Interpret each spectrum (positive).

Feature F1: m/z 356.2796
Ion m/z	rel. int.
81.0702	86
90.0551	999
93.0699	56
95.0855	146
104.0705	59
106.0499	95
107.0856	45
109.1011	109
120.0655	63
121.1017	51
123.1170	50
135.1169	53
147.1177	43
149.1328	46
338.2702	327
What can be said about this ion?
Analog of FA 17:2 amide of alanine; mass difference +18.0106, +H2O. 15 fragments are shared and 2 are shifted. Ion formula C20H38NO4+. The scaffold is a hypothesis. It comes off at 4.8 min.
Peak assignments: 81.0702 C6H9+; 90.0551 C3H8NO2+; 93.0699 C7H9+; 95.0855 C7H11+; 107.0856 C8H11+; 109.1011 C8H13+; 121.1017 C9H13+; 123.1170 C9H15+; 135.1169 C10H15+; 147.1177 C11H15+; 149.1328 C11H17+; 338.2702 C20H36NO3+

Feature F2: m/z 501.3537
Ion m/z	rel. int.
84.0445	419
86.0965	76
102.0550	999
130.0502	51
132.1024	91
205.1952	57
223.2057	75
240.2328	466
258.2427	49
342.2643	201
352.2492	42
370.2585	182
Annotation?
C26H49N2O7+; most likely C26H48N2O7 as [M+H]+. No structure assigned. Likely class: Carboxylic acids and derivatives. It comes off at 5.2 min.
Peak assignments: 84.0445 C4H6NO+; 86.0965 C5H12N+; 102.0550 C4H8NO2+; 130.0502 C5H8NO3+; 132.1024 C6H14NO2+; 205.1952 C15H25+; 223.2057 C15H27O+; 240.2328 C15H30NO+; 258.2427 C15H32NO2+; 342.2643 C19H36NO4+; 352.2492 C20H34NO4+; 370.2585 C20H36NO5+

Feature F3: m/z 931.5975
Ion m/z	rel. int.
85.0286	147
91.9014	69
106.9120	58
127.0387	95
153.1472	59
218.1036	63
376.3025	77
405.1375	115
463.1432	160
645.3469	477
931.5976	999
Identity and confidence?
Not annotated. It comes off at 6.3 min.

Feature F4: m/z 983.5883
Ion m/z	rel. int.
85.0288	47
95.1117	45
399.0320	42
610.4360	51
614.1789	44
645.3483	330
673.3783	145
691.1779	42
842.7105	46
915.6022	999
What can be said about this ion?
Unknown. It comes off at 7.1 min.

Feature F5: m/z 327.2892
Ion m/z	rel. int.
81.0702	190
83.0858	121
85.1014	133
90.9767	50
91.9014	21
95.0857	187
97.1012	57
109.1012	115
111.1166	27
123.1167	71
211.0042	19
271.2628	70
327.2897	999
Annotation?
The ion is C20H39O3+. It comes off at 7.3 min.
Peak assignments: 81.0702 C6H9+; 83.0858 C6H11+; 85.1014 C6H13+; 95.0857 C7H11+; 97.1012 C7H13+; 109.1012 C8H13+; 111.1166 C8H15+; 123.1167 C9H15+; 271.2628 C17H35O2+; 327.2897 C20H39O3+ precursor

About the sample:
Organism: Bacillus subtilis
MS platform: Q Exactive
Preparation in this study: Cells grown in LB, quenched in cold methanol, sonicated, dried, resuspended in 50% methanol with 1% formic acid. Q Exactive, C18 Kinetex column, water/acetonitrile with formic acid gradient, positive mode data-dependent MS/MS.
Dataset: Bacillus-Fungus interaction IV
